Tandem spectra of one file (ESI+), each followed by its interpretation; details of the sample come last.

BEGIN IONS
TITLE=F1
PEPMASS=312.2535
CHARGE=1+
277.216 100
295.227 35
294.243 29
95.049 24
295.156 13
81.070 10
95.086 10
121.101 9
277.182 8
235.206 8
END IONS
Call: The ion is C18H34NO3+. Confidence 1.00. It comes off at 9.1 min.
Assigned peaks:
- 295.227 = C18H31O3+
- 294.243 = C18H32NO2+
- 277.216 = C18H29O2+
- 235.206 = C16H27O+
- 121.101 = C9H13+
- 95.086 = C7H11+
- 95.049 = C6H7O+
- 81.070 = C6H9+

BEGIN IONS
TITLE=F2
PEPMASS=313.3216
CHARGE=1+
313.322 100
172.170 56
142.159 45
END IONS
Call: Likely formula C19H40N2O ([M+H]+, ion C19H41N2O+). Class: Carboxylic acids and derivatives. Confidence 1.00. It comes off at 9.1 min.
Structure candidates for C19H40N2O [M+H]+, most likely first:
- 10% CCCCCCCCNCCC(=O)NCCCCCCCC (in silico)
- 90% not listed
Assigned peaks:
- 313.322 = C19H41N2O+ (precursor)
- 172.170 = C10H22NO+
- 142.159 = C9H20N+

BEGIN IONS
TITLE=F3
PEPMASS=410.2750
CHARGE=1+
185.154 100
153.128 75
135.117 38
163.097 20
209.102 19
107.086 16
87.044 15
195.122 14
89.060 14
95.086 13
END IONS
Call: Likely formula C19H36O8 ([M+NH4]+, ion C19H40NO8+). Confidence 0.98. It comes off at 9.2 min.
Assigned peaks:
- 209.102 = C8H17O6+
- 195.122 = C8H19O5+
- 185.154 = C11H21O2+
- 163.097 = C7H15O4+
- 153.128 = C10H17O+
- 135.117 = C10H15+
- 107.086 = C8H11+
- 95.086 = C7H11+
- 89.060 = C4H9O2+
- 87.044 = C4H7O2+

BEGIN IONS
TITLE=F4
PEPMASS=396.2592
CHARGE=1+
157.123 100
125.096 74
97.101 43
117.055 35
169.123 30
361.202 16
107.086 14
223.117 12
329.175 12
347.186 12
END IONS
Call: Likely formula C18H34O8 ([M+NH4]+, ion C18H38NO8+). Confidence 0.97. It comes off at 9.1 min.
Assigned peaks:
- 223.117 = C9H19O6+
- 169.123 = C10H17O2+
- 157.123 = C9H17O2+
- 125.096 = C8H13O+
- 117.055 = C5H9O3+
- 107.086 = C8H11+
- 97.101 = C7H13+

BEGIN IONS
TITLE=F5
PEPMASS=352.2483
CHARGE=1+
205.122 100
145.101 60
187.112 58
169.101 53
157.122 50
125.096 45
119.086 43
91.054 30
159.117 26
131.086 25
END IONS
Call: Likely formula C20H30O4 ([M+NH4]+, ion C20H34NO4+). Confidence 0.98. It comes off at 9.2 min.
Assigned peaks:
- 205.122 = C13H17O2+
- 187.112 = C13H15O+
- 169.101 = C13H13+
- 159.117 = C12H15+
- 157.122 = C9H17O2+
- 145.101 = C11H13+
- 131.086 = C10H11+
- 125.096 = C8H13O+
- 119.086 = C9H11+
- 91.054 = C7H7+

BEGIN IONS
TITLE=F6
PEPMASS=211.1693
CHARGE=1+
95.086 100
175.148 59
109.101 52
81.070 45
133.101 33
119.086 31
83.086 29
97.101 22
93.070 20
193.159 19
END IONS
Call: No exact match. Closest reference: 3-hydroxylauric acid, CCCCCCCCCC(O)CC(=O)O ([M+H-H2O]+ 199.1693), shifted by +12.0000 (+C). That gives C13H23O2+. The link is tentative. It comes off at 9.2 min.
Assigned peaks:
- 193.159 = C13H21O+
- 175.148 = C13H19+
- 133.101 = C10H13+
- 109.101 = C8H13+
- 97.101 = C7H13+
- 95.086 = C7H11+
- 93.070 = C7H9+
- 83.086 = C6H11+
- 81.070 = C6H9+

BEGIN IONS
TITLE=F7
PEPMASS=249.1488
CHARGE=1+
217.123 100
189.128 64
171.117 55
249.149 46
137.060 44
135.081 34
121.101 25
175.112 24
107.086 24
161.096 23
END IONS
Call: The ion is C15H21O3+. Confidence 1.00. It comes off at 9.1 min.
Assigned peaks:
- 249.149 = C15H21O3+ (precursor)
- 217.123 = C14H17O2+
- 189.128 = C13H17O+
- 175.112 = C12H15O+
- 171.117 = C13H15+
- 161.096 = C11H13O+
- 137.060 = C8H9O2+
- 135.081 = C9H11O+
- 121.101 = C9H13+
- 107.086 = C8H11+

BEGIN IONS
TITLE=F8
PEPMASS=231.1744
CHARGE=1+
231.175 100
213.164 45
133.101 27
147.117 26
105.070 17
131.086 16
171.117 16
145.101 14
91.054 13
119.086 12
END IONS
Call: The ion is C16H23O+. Confidence 1.00. It comes off at 9.1 min.
Assigned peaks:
- 231.175 = C16H23O+ (precursor)
- 213.164 = C16H21+
- 171.117 = C13H15+
- 147.117 = C11H15+
- 145.101 = C11H13+
- 133.101 = C10H13+
- 131.086 = C10H11+
- 119.086 = C9H11+
- 105.070 = C8H9+
- 91.054 = C7H7+

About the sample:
Source given for the study: Ocean Environmental Samples
Acquired on: Q Exactive
Sample metadata: method: Q Exactive
Project: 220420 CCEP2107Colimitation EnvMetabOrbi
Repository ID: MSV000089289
